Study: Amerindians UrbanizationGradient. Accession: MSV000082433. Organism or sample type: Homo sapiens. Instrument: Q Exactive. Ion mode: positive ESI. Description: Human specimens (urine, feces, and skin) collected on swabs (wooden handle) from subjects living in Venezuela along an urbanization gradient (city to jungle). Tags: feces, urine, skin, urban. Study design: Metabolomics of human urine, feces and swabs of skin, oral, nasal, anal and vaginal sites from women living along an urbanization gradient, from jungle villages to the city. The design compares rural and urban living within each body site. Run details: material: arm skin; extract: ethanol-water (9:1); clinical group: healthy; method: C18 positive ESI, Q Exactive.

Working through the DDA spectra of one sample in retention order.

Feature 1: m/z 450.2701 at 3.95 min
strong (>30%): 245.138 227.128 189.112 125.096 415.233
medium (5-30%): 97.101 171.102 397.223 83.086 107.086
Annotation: Best ion formula, uncertain: C21H40NO9+.
Peaks: 83.086 C6H11+; 97.101 C7H13+; 107.086 C8H11+; 171.102 C9H15O3+; 189.112 C9H17O4+; 227.128 C12H19O4+; 245.138 C12H21O5+; 397.223 C21H33O7+ (2 H2O + NH3 lost); 415.233 C21H35O8+ (H2O + NH3 lost)

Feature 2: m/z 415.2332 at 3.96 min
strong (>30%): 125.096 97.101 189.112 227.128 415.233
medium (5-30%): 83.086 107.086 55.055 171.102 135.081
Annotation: Ion formula C21H35O8+; adduct and structure open. Confidence 0.94.
Peaks: 55.055 C4H7+; 83.086 C6H11+; 97.101 C7H13+; 107.086 C8H11+; 171.102 C9H15O3+; 189.112 C9H17O4+; 227.128 C12H19O4+ (C9H16O4 lost); 415.233 precursor

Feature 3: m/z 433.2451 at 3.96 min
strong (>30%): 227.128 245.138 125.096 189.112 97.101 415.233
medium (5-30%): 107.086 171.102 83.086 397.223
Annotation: Best ion formula, uncertain: C21H37O9+.
Peaks: 83.086 C6H11+; 97.101 C7H13+; 107.086 C8H11+; 171.102 C9H15O3+; 189.112 C9H17O4+; 227.128 C12H19O4+; 245.138 C12H21O5+ (C9H16O4 lost); 397.223 C21H33O7+ (2 H2O lost); 415.233 C21H35O8+ (H2O lost)

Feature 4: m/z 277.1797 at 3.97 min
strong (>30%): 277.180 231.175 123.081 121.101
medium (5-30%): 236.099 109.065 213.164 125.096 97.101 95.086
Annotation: Ion formula C17H25O3+; adduct and structure open. Confidence 1.00.
Peaks: 95.086 C7H11+ (C10H14O3 lost); 97.101 C7H13+ (C10H12O3 lost); 109.065 C7H9O+ (C10H16O2 lost); 213.164 C16H21+ (CH2O2 + H2O lost); 231.175 C16H23O+ (CH2O2 lost); 277.180 precursor

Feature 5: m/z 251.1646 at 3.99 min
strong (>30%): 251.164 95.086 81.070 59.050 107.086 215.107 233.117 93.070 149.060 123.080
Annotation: Ion formula C15H23O3+; adduct and structure open. Confidence 1.00.
Peaks: 59.050 C3H7O+ (C12H16O2 lost); 81.070 C6H9+ (C9H14O3 lost); 93.070 C7H9+ (C8H14O3 lost); 95.086 C7H11+ (C8H12O3 lost); 107.086 C8H11+ (C7H12O3 lost); 149.060 C9H9O2+ (C6H14O lost); 251.164 precursor

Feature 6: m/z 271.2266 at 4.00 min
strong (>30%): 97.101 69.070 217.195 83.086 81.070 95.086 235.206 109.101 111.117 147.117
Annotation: Level 3: related to the [M+H]+ ion of 16-hydroxypalmitic acid, O=C(O)CCCCCCCCCCCCCCCO, with -H2 (-2.0157 Da). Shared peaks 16, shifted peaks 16. Likely C16H30O3, observed as [M+H]+. Suggests two fewer hydrogens (one more ring or double bond). The link is tentative.
Peaks: 69.070 C5H9+; 81.070 C6H9+ (C10H22O3 lost); 83.086 C6H11+ (C10H20O3 lost); 95.086 C7H11+ (C9H20O3 lost); 97.101 C7H13+ (C9H18O3 lost); 109.101 C8H13+ (C8H18O3 lost); 111.117 C8H15+ (C8H16O3 lost); 147.117 C11H15+ (C5H16O3 lost); 217.195 C16H25+ (3 H2O lost); 235.206 C16H27O+ (2 H2O lost)

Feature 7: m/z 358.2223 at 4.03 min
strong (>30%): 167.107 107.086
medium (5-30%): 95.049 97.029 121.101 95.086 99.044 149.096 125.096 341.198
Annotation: Formula only (level 4): ion C18H32NO6+; adduct uncertain.
Peaks: 95.049 C6H7O+; 95.086 C7H11+; 97.029 C5H5O2+; 99.044 C5H7O2+; 107.086 C8H11+; 149.096 C10H13O+; 167.107 C10H15O2+ (C8H17NO4 lost); 341.198 C18H29O6+ (NH3 lost)

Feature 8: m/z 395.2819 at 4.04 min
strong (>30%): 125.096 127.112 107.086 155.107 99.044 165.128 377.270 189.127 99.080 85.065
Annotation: Ion formula C23H39O5+; adduct and structure open. Confidence 0.98.
Peaks: 85.065 C5H9O+; 99.044 C5H7O2+; 99.080 C6H11O+; 107.086 C8H11+; 127.112 C8H15O+; 155.107 C9H15O2+; 165.128 C11H17O+; 189.127 C13H17O+; 377.270 C23H37O4+ (H2O lost)

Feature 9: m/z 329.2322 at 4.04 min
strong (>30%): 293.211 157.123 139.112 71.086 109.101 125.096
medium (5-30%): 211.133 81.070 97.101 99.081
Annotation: C18H33O5+; most likely C18H32O5 as [M+H]+. No structure assigned. Confidence 0.83.
Peaks: 71.086 C5H11+; 81.070 C6H9+; 97.101 C7H13+; 99.081 C6H11O+; 109.101 C8H13+; 139.112 C9H15O+ (C9H18O4 lost); 157.123 C9H17O2+ (C9H16O3 lost); 211.133 C12H19O3+ (C6H14O2 lost); 293.211 C18H29O3+ (2 H2O lost)

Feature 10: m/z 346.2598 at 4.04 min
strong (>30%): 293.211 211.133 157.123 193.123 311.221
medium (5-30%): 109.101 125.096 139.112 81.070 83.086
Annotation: C18H36NO5+; most likely C18H32O5 as [M+NH4]+. No structure assigned. Confidence 0.99.
Peaks: 81.070 C6H9+; 83.086 C6H11+; 109.101 C8H13+; 139.112 C9H15O+; 157.123 C9H17O2+ (C9H19NO3 lost); 293.211 C18H29O3+ (2 H2O + NH3 lost); 311.221 C18H31O4+ (H2O + NH3 lost)

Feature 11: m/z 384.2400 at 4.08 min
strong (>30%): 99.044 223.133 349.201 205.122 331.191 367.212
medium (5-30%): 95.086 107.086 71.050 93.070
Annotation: C20H34NO6+; most likely C20H30O6 as [M+NH4]+. No structure assigned. Confidence 0.95.
Peaks: 71.050 C4H7O+; 93.070 C7H9+; 95.086 C7H11+; 99.044 C5H7O2+; 107.086 C8H11+; 205.122 C13H17O2+ (C7H17NO4 lost); 223.133 C13H19O3+ (C7H15NO3 lost); 331.191 C20H27O4+ (2 H2O + NH3 lost); 349.201 C20H29O5+ (H2O + NH3 lost); 367.212 C20H31O6+ (NH3 lost)

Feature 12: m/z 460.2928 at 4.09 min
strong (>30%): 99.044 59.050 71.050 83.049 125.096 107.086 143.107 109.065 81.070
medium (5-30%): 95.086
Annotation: C23H42NO8+; most likely C23H38O8 as [M+NH4]+. No structure assigned. Confidence 0.95.
Peaks: 59.050 C3H7O+; 71.050 C4H7O+; 81.070 C6H9+; 83.049 C5H7O+; 95.086 C7H11+; 99.044 C5H7O2+; 107.086 C8H11+; 109.065 C7H9O+; 143.107 C8H15O2+

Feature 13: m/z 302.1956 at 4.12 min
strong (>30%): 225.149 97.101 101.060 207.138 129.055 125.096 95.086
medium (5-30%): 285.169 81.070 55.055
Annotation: Ion formula C15H28NO5+; adduct and structure open. Confidence 0.99.
Peaks: 55.055 C4H7+; 81.070 C6H9+; 95.086 C7H11+; 97.101 C7H13+; 101.060 C5H9O2+; 129.055 C6H9O3+ (C9H19NO2 lost); 207.138 C13H19O2+ (C2H9NO3 lost); 225.149 C13H21O3+ (C2H7NO2 lost); 285.169 C15H25O5+ (NH3 lost)

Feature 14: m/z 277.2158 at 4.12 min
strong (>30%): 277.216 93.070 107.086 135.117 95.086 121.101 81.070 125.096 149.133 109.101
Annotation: Ion formula C18H29O2+; adduct and structure open. Likely class: Prenol lipids. Confidence 1.00.
Peaks: 81.070 C6H9+ (C12H20O2 lost); 93.070 C7H9+ (C11H20O2 lost); 95.086 C7H11+ (C11H18O2 lost); 107.086 C8H11+ (C10H18O2 lost); 109.101 C8H13+ (C10H16O2 lost); 135.117 C10H15+ (C8H14O2 lost); 149.133 C11H17+ (C7H12O2 lost); 277.216 precursor

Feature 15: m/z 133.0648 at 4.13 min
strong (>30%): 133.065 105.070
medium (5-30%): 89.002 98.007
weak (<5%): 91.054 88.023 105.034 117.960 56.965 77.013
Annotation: Ion formula C9H9O+; adduct and structure open. Confidence 0.99.
Peaks: 91.054 C7H7+ (C2H2O lost); 105.034 C7H5O+ (C2H4 lost); 105.070 C8H9+ (CO lost); 133.065 precursor

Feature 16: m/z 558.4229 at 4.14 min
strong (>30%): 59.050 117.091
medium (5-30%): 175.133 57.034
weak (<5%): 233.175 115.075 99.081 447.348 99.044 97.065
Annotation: PPG (9), CC(O)COC(C)COC(C)COC(C)COC(C)COC(C)COC(C)COC(C)COC(C)CO; C27H56O10, [M+NH4]+. No standard was run. Confidence 0.91.
Structure candidates for C27H56O10 [M+NH4]+, most likely first: PPG (9), CC(O)COC(C)COC(C)COC(C)COC(C)COC(C)COC(C)COC(C)COC(C)CO, p=91%; none of these, p=9%
Peaks: 57.034 C3H5O+; 59.050 C3H7O+; 115.075 C6H11O2+; 117.091 C6H13O2+; 175.133 C9H19O3+; 233.175 C12H25O4+

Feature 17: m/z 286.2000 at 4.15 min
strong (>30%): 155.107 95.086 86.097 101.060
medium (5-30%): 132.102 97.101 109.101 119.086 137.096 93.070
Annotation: Ion formula C15H28NO4+; adduct and structure open. Likely class: Carboxylic acids and derivatives. Confidence 0.98.
Peaks: 86.097 C5H12N+; 93.070 C7H9+ (C8H19NO4 lost); 95.086 C7H11+ (C8H17NO4 lost); 97.101 C7H13+ (C8H15NO4 lost); 101.060 C5H9O2+ (C10H19NO2 lost); 109.101 C8H13+ (C7H15NO4 lost); 119.086 C9H11+ (C6H17NO4 lost); 132.102 C6H14NO2+ (C9H14O2 lost); 137.096 C9H13O+ (C6H15NO3 lost); 155.107 C9H15O2+ (C6H13NO2 lost)

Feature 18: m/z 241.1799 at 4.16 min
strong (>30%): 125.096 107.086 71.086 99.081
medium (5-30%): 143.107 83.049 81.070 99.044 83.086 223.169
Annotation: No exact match. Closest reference: FA 18:3;O ([M+H]+ 295.2268), shifted by -54.0470 (-C4H6). (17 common, 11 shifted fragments) Formula C14H24O3, [M+H]+. The scaffold is a hypothesis.
Peaks: 71.086 C5H11+ (C9H14O3 lost); 81.070 C6H9+ (C8H16O3 lost); 83.049 C5H7O+ (C9H18O2 lost); 83.086 C6H11+ (C8H14O3 lost); 99.081 C6H11O+ (C8H14O2 lost); 107.086 C8H11+ (C6H14O3 lost); 223.169 C14H23O2+ (H2O lost)

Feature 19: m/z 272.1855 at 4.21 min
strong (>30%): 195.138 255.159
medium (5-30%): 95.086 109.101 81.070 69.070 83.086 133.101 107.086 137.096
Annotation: Ion formula C14H26NO4+; adduct and structure open. Confidence 1.00.
Peaks: 69.070 C5H9+; 81.070 C6H9+ (C8H17NO4 lost); 83.086 C6H11+ (C8H15NO4 lost); 95.086 C7H11+ (C7H15NO4 lost); 107.086 C8H11+ (C6H15NO4 lost); 109.101 C8H13+ (C6H13NO4 lost); 137.096 C9H13O+ (C5H13NO3 lost); 195.138 C12H19O2+ (C2H7NO2 lost); 255.159 C14H23O4+ (NH3 lost)

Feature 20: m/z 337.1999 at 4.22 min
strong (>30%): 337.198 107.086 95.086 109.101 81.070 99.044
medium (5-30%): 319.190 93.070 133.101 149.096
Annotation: No confident match or formula.

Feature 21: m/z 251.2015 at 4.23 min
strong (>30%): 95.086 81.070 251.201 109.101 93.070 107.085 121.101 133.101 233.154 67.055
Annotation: Ion formula C16H27O2+; adduct and structure open. Likely class: Fatty Acyls. Confidence 1.00.
Peaks: 67.055 C5H7+ (C11H20O2 lost); 81.070 C6H9+ (C10H18O2 lost); 93.070 C7H9+ (C9H18O2 lost); 95.086 C7H11+ (C9H16O2 lost); 107.085 C8H11+ (C8H16O2 lost); 109.101 C8H13+ (C8H14O2 lost); 251.201 precursor

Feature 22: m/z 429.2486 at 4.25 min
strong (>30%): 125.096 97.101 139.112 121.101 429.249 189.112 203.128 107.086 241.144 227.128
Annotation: Ion formula C22H37O8+; adduct and structure open. Confidence 0.98.
Peaks: 97.101 C7H13+; 107.086 C8H11+; 139.112 C9H15O+; 189.112 C9H17O4+; 203.128 C10H19O4+; 227.128 C12H19O4+; 241.144 C13H21O4+ (C9H16O4 lost); 429.249 precursor

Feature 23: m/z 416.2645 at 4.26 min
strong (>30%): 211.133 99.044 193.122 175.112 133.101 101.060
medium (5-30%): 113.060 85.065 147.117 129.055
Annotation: C21H38NO7+; most likely C21H34O7 as [M+NH4]+. No structure assigned. Confidence 0.97.
Peaks: 85.065 C5H9O+; 99.044 C5H7O2+; 101.060 C5H9O2+; 113.060 C6H9O2+; 129.055 C6H9O3+; 147.117 C11H15+; 175.112 C12H15O+; 193.122 C12H17O2+; 211.133 C12H19O3+

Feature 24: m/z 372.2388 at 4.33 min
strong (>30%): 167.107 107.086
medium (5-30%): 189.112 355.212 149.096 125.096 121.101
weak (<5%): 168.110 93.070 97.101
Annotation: C19H34NO6+; most likely C19H30O6 as [M+NH4]+. No structure assigned. Confidence 0.93.
Peaks: 93.070 C7H9+; 97.101 C7H13+; 107.086 C8H11+; 149.096 C10H13O+; 167.107 C10H15O2+; 189.112 C9H17O4+ (C10H17NO2 lost); 355.212 C19H31O6+ (NH3 lost)

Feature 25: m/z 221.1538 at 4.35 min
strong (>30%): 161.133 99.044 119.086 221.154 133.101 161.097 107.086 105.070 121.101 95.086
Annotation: Ion formula C14H21O2+; adduct and structure open. Confidence 1.00.
Peaks: 95.086 C7H11+ (C7H10O2 lost); 99.044 C5H7O2+ (C9H14 lost); 105.070 C8H9+ (C6H12O2 lost); 107.086 C8H11+ (C6H10O2 lost); 119.086 C9H11+ (C5H10O2 lost); 161.097 C11H13O+ (C3H8O lost); 161.133 C12H17+ (C2H4O2 lost); 221.154 precursor

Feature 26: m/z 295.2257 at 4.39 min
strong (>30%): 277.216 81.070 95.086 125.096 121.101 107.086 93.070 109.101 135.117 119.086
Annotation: Ion formula C18H31O3+; adduct and structure open. Confidence 1.00.
Peaks: 81.070 C6H9+; 93.070 C7H9+; 95.086 C7H11+; 107.086 C8H11+ (C10H20O3 lost); 109.101 C8H13+ (C10H18O3 lost); 119.086 C9H11+ (C9H20O3 lost); 135.117 C10H15+ (C8H16O3 lost); 277.216 C18H29O2+ (H2O lost)

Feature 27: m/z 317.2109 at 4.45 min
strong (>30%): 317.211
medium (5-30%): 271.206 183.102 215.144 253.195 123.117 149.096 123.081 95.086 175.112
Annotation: Ion formula C20H29O3+; adduct and structure open. Likely class: Prenol lipids. Confidence 1.00.
Peaks: 95.086 C7H11+; 123.117 C9H15+ (C11H14O3 lost); 149.096 C10H13O+ (C10H16O2 lost); 175.112 C12H15O+ (C8H14O2 lost); 183.102 C10H15O3+ (C10H14 lost); 215.144 C15H19O+ (C5H10O2 lost); 253.195 C19H25+ (CH2O2 + H2O lost); 271.206 C19H27O+ (CH2O2 lost); 317.211 precursor

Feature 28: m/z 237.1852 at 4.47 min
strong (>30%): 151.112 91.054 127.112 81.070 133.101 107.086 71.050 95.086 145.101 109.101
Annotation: Ion formula C15H25O2+; adduct and structure open. Confidence 1.00.
Peaks: 71.050 C4H7O+ (C11H18O lost); 81.070 C6H9+ (C9H16O2 lost); 91.054 C7H7+ (C8H18O2 lost); 95.086 C7H11+ (C8H14O2 lost); 107.086 C8H11+ (C7H14O2 lost); 109.101 C8H13+ (C7H12O2 lost); 127.112 C8H15O+ (C7H10O lost); 151.112 C10H15O+ (C5H10O lost)

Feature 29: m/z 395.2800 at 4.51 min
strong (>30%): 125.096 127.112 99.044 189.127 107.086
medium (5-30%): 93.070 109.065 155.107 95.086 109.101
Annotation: Ion formula C23H39O5+; adduct and structure open. Another ion of the same compound would help confirm this. Confidence 0.98.
Peaks: 93.070 C7H9+; 95.086 C7H11+; 99.044 C5H7O2+; 107.086 C8H11+; 109.065 C7H9O+; 109.101 C8H13+; 127.112 C8H15O+; 155.107 C9H15O2+; 189.127 C13H17O+

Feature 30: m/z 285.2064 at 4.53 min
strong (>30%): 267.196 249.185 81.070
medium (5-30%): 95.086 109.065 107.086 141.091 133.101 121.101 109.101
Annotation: C16H29O4+; most likely C16H28O4 as [M+H]+. No structure assigned. Confidence 0.79.
Peaks: 81.070 C6H9+; 95.086 C7H11+ (C9H18O4 lost); 107.086 C8H11+ (C8H18O4 lost); 109.065 C7H9O+ (C9H20O3 lost); 109.101 C8H13+ (C8H16O4 lost); 141.091 C8H13O2+ (C8H16O2 lost); 249.185 C16H25O2+ (2 H2O lost); 267.196 C16H27O3+ (H2O lost)
